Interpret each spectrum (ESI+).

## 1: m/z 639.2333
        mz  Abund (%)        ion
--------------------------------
   98.0606          8  C5H8NO+
  117.0917          9 C6H13O2+
  122.0600         11  C7H8NO+
  135.0441         13  C8H7O2+
  160.0759         17 C10H10NO+
  165.0547         25
  182.0816         56
  184.0758         16 C12H10NO+
  226.1224         11 C15H16NO+
  236.1075         11 C16H14NO+
  250.0857         12
  262.0846         13
  264.1022         29 C17H14NO2+
  280.0974         18
  305.1281         10 C13H20FNO6+•
  347.1403         11
  365.1512         12
  388.1378         11
  399.1697         12 C23H25F2N2S+
  441.1811         42
  451.1633         11
  469.1761         28
  470.1617         11
  487.1871        100
  515.1778         25
  603.2156         20 C34H33F2N2O4S+ (loss of 2 H2O)
  621.2239         69 C34H35F2N2O5S+ (loss of H2O)
  639.2357         68 precursor
Assignment: Level 4: C34H36F2N2O6S | [M+H]+. Elutes at 12.8 min.

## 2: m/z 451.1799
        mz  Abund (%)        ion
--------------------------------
   70.0659         16   C4H8N+
   72.0815         10  C4H10N+
  116.0710         27 C5H10NO2+
  117.0743          7
  136.0757          5 C8H10NO+
  169.0587          5 C5H10N2NaO3+
  182.0796         11 C7H13NNaO3+
  261.1201          5 C9H17N4O5+
  279.1315         44
  353.1011          5
  362.1687         37 C16H25N3NaO5+ (loss of C2H3NO3)
  379.1958         12 C16H28N4NaO5+ (loss of C2O3)
  390.1636         14 C17H25N3NaO6+ (loss of CH3NO2)
  391.1247          7
  407.1900        100 C17H28N4NaO6+ (loss of CO2)
  419.1236          8
  451.1814          5 precursor
Assignment: C18H28N4NaO8+; most likely C18H28N4O8 as [M+Na]+. No structure assigned. Class: Carboxylic acids and derivatives. Another ion of the same compound would help confirm this. Elutes at 15.6 min.

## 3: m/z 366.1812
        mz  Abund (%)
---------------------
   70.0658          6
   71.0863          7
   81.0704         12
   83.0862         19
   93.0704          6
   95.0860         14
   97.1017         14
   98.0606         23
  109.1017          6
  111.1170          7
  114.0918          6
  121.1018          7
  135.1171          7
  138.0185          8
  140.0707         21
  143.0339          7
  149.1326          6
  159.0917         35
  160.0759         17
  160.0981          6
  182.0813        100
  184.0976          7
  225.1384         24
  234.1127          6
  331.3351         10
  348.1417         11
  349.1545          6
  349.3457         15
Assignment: Unknown. Elutes at 15.0 min.

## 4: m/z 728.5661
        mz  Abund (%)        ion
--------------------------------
   79.0548         10    C6H7+
   81.0705         11    C6H9+
   83.0865          9   C6H11+
   91.0550          5    C7H7+
   93.0705         10    C7H9+
   94.0660          9   C6H8N+
   95.0860         16   C7H11+
   96.0814         11  C6H10N+
   97.1021          7   C7H13+
  105.0703          9    C8H9+
  107.0860         10   C8H11+
  108.0812         10  C7H10N+
  109.1016          5   C8H13+
  117.0921          4 C6H13O2+
  119.0863          8   C9H11+
  121.1018          8   C9H13+
  133.1015         11  C10H13+
  135.1173          6  C10H15+
  147.1168         10  C11H15+
  149.0974          5 C10H13O+
  259.2423         16  C19H31+
  272.2573         11
  276.2687        100 C19H34N+
  294.2793          7 C19H36NO+
  368.3173          9 C22H42NO3+
  530.4938         27 C35H64NO2+
  532.5070          7
  548.5029         13
Assignment: [M+H]+ of HexCer 35:2;O3, C41H77NO9. Elutes at 14.8 min.

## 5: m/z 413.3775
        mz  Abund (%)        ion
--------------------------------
   81.0704         34    C6H9+
   83.0862         13   C6H11+
   93.0705         24    C7H9+
   95.0861         38   C7H11+
   97.1016         13   C7H13+
  105.0702         44    C8H9+
  107.0859         26   C8H11+
  109.1017         24   C8H13+
  119.0858         26   C9H11+
  121.1014         16   C9H13+
  123.1168         14   C9H15+
  131.0859         19  C10H11+
  133.1013         51  C10H13+
  135.1171         17  C10H15+
  145.1011         33  C11H13+
  147.1172         33  C11H15+
  159.1168         80  C12H15+
  161.1325         21  C12H17+
  173.1326         47  C13H17+
  177.1278         21 C12H17O+
  184.0760         24
  187.1482         19  C14H19+
  199.1482         12  C15H19+
  226.1227         14
  261.2581         17  C19H33+
  381.1432         17
  395.3669        100 C29H47+ (loss of H2O)
  413.3771         79 precursor
Assignment: Level 3: related to the [M+H-H2O]+ ion of 7alpha-Hydroxycholesterol, CC(C)CCCC(C)C1CCC2C3C(O)C=C4CC(O)CCC4(C)C3CCC12C, with +C2H4 (+28.0313 Da). Ion formula C29H49O+. The link is tentative. Elutes at 14.4 min.

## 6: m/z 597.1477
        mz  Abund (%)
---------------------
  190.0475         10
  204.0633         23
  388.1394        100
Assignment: No confident match or formula. Elutes at 14.1 min.

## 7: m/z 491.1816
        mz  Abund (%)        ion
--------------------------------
   70.0658         18   C4H8N+
   84.0450         15  C4H6NO+
   86.0969         24  C5H12N+
  112.0394         21 C5H6NO2+
  127.0392         12  C6H7O3+
  137.0236         24  C7H5O3+
  142.0502         23 C6H8NO3+
  146.0603         14  C9H8NO+
  154.0500         45 C7H8NO3+
  160.0759         15 C10H10NO+
  182.0816         37 C9H12NO3+
  196.1125         16 C14H14N+
  210.0921         13 C14H12NO+
  214.1223         14 C14H16NO+
  268.0839         15
  281.0919         20 C16H13N2O3+
  336.1474         19 C20H20N2O3+•
  347.1382         17 C18H21NO6+•
  350.1384         14 C21H20NO4+
  365.1494         19 C21H21N2O4+
  366.1572         37
  417.1072         15
  423.1179         15
  435.1170         13
  445.1753         13
  463.1888         15 C26H27N2O6+ (loss of CO)
  473.1715         20 C27H25N2O6+ (loss of H2O)
  491.1816        100 precursor
Assignment: Ion formula probably C27H27N2O7+. Elutes at 15.6 min.

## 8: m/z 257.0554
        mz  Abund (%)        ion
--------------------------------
   70.0659          4
   84.0449          9
   86.0970         23
   98.0607         11
  126.0555          7
  155.0606         10 C10H7N2+
  183.0553         28 C11H7N2O+ (loss of C2H2O3)
  183.0810          4
  185.1150          6
  197.1292          7
  211.0509         12 C12H7N2O2+ (loss of CH2O2)
  229.0610        100 C12H9N2O3+ (loss of CO)
  257.0562         86 precursor
Assignment: C13H9N2O4+; most likely C13H8N2O4 as [M+H]+. No structure assigned. Elutes at 15.6 min.

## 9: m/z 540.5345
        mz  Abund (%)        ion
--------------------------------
   70.0658         10   C4H8N+
   71.0862          6   C5H11+
   81.0705          2    C6H9+
   85.1018          4   C6H13+
   88.0762         17 C4H10NO+
   95.0860          3   C7H11+
  102.0918         14 C5H12NO+
  256.2634         52 C16H34NO+
  274.2740          4 C16H36NO2+
  283.2632         17 C18H35O2+
  284.2948         19 C18H38NO+
  311.2944         47 C20H39O2+
  540.5352        100 precursor
Assignment: The ion is C34H70NO3+. Elutes at 13.6 min.

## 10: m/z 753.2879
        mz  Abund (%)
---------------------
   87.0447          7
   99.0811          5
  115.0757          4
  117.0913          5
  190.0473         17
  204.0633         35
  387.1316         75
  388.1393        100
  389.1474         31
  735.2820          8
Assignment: Unassigned. Elutes at 13.5 min.

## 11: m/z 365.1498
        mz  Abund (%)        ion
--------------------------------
  120.0810          4  C8H10N+
  159.0920          3 C10H11N2+
  168.0805          2 C12H10N+
  182.0811          6 C9H12NO3+
  182.0967         10 C13H12N+
  183.0918          4 C12H11N2+
  184.0762          4 C12H10NO+
  184.0983          3
  196.0758          5 C13H10NO+
  210.0916         18 C14H12NO+
  211.0864          4 C13H11N2O+
  236.0708          3 C15H10NO2+
  236.1073          6 C16H14NO+
  238.0868          3 C15H12NO2+
  253.1329          5
  260.1072          3 C18H14NO+
  277.1339          3 C18H17N2O+ (loss of C3H4O3)
  278.1171          2
  280.0833          2
  281.0913          3
  305.0919          2 C18H13N2O3+ (loss of C3H8O)
  305.1285          3 C19H17N2O2+ (loss of C2H4O2)
  322.0943          4
  322.1314          3
  323.1388         15 C19H19N2O3+ (loss of C2H2O)
  337.1547          3 C20H21N2O3+ (loss of CO)
  347.1392         31 C21H19N2O3+ (loss of H2O)
  365.1491        100 precursor
Assignment: The ion is C21H21N2O4+. Elutes at 13.1 min.

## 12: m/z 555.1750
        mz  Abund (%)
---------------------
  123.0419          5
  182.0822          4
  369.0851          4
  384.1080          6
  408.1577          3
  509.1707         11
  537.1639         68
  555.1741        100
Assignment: Not annotated. Elutes at 13.6 min.

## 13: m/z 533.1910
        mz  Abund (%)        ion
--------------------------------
  122.0599          4  C7H8NO+
  123.0423          6
  129.9667          3
  151.0388          8
  160.0756          7
  184.0765          9
  224.1076          3 C15H14NO+
  252.1024          5 C16H14NO2+
  262.0859          7 C10H9FN7O+
  264.1015         15 C10H11FN7O+
  280.0975          6 C17H14NO3+
  305.1287          7
  308.0917         22
  367.1642          9
  388.1405         33
  389.1485          6
  455.1616          7
  465.8374          4
  473.1698         13 C20H22FN8O5+ (loss of C2H4O2)
  474.2400          5
  497.1689         25 C22H22FN8O5+ (loss of 2 H2O)
  498.1525          4
  515.1813         80 C22H24FN8O6+ (loss of H2O)
  519.2567          4
  533.1899        100 precursor
Assignment: Precursor ion composition C22H26FN8O7+; no structure assigned. Elutes at 13.9 min.

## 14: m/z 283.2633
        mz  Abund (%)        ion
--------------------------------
   71.0498          7   C4H7O+
   71.0862          8   C5H11+
   79.0549          8    C6H7+
   81.0706         33    C6H9+
   83.0861         18   C6H11+
   85.0656          5   C5H9O+
   85.1016          7   C6H13+
   93.0706          9    C7H9+
   95.0861         30   C7H11+
   97.0656          8   C6H9O+
   97.1016         12   C7H13+
  107.0858          5   C8H11+
  109.1017         22   C8H13+
  121.1014          9   C9H13+
  122.0798          4
  123.0418          7
  123.0809          5  C8H11O+
  123.1168          8   C9H15+
  130.0661          4
  135.1171         10  C10H15+
  149.1329          7  C11H17+
  207.1717          4
  209.0784          9
  265.2525          6 C18H33O+ (loss of H2O)
  283.2628        100 precursor
Assignment: C18H35O2+; most likely C18H34O2 as [M+H]+. No structure assigned. Elutes at 13.5 min.

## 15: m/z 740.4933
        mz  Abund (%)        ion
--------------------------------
   81.0706         31    C6H9+
   87.0447         66  C4H7O2+
   93.0704         29    C7H9+
   95.0861         45   C7H11+
   97.0653         30   C6H9O+
   99.0809         35  C6H11O+
  107.0860         54   C8H11+
  109.1016         29   C8H13+
  111.0807         48  C7H11O+
  115.0757         52 C6H11O2+
  117.0913        100 C6H13O2+
  123.0804         45  C8H11O+
  125.0965         39  C8H13O+
  137.0967         29  C9H13O+
  139.0754         89 C8H11O2+
  141.0916         23 C8H13O2+
  153.0911         88 C9H13O2+
  157.1232         21 C9H17O2+
  165.0911         54 C10H13O2+
  168.0817         21 C12H10N+
  171.1023         24 C9H15O3+
  175.1334         38 C9H19O3+
  251.1635         25
  263.1644        100 C16H23O3+
  405.2636         29 C24H37O5+
  459.3093         29
  655.4213         54 C39H59O8+ (loss of CH11NO3)
  673.4331         37 C39H61O9+ (loss of CH9NO2)
Assignment: The ion is C40H70NO11+. Elutes at 15.3 min.

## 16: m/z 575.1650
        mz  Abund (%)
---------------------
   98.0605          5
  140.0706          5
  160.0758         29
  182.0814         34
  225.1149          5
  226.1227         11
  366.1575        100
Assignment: No annotation. Elutes at 12.5 min.

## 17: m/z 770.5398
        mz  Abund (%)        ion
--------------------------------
   81.0704         15    C6H9+
   93.0704         16    C7H9+
   95.0860         17   C7H11+
   99.0808         10  C6H11O+
  107.0860        100   C8H11+
  109.0651         12   C7H9O+
  109.1016         16   C8H13+
  117.0913         11 C6H13O2+
  121.1016         17   C9H13+
  123.0807         34  C8H11O+
  125.0964         89  C8H13O+
  135.0808         18  C9H11O+
  149.0962         46 C10H13O+
  153.0911         51 C9H13O2+
  159.1168          9  C12H15+
  161.1321          9  C12H17+
  167.1068         42 C10H15O2+
  177.1273         10 C12H17O+
  185.1174         63 C10H17O3+
  207.1377         10 C13H19O2+
  247.1697         13 C16H23O2+
  265.1794         17
  331.2260          8
  461.3270         22 C28H45O5+
  653.4431         10 C40H61O7+
  657.4352         11
  671.4514         33 C40H63O8+ (loss of C2H13NO3)
  689.4603         10
Assignment: C42H76NO11+; most likely C42H72O11 as [M+NH4]+. No structure assigned. Elutes at 15.3 min.

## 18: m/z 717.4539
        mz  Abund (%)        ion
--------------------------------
   79.0550          9    C6H7+
   81.0705         19    C6H9+
   83.0862          9   C6H11+
   87.0446          8  C4H7O2+
   89.0603          8
   93.0707         10    C7H9+
   95.0858         16   C7H11+
   99.0811         11  C6H11O+
  105.0703         10    C8H9+
  107.0859         67   C8H11+
  109.0652         20   C7H9O+
  109.1016         16   C8H13+
  117.0913         15 C6H13O2+
  119.0860         12   C9H11+
  121.1015         12   C9H13+
  123.0805         32  C8H11O+
  125.0964        100  C8H13O+
  133.1013         15  C10H13+
  135.0807         19  C9H11O+
  137.0965          8  C9H13O+
  149.0962         87 C10H13O+
  153.0913         29 C9H13O2+
  163.1120          8 C11H15O+
  171.1018         12 C9H15O3+
  182.0815         13
  247.1696         18 C16H23O2+
  639.4252          9 C39H59O7+ (loss of C2H6O3)
  717.4578         10 precursor
Assignment: The ion is C41H65O10+. Elutes at 13.3 min.

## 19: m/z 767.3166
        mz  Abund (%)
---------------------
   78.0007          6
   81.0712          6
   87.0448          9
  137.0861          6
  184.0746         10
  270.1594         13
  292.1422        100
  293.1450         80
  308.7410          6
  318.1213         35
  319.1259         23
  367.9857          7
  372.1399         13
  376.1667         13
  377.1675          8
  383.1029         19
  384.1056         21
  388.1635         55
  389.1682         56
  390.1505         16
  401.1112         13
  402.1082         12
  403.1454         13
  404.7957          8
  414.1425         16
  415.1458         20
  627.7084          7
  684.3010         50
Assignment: Unknown. Elutes at 12.3 min.

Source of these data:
Mass spectrometer: Q Exactive
Run type: blank
Title: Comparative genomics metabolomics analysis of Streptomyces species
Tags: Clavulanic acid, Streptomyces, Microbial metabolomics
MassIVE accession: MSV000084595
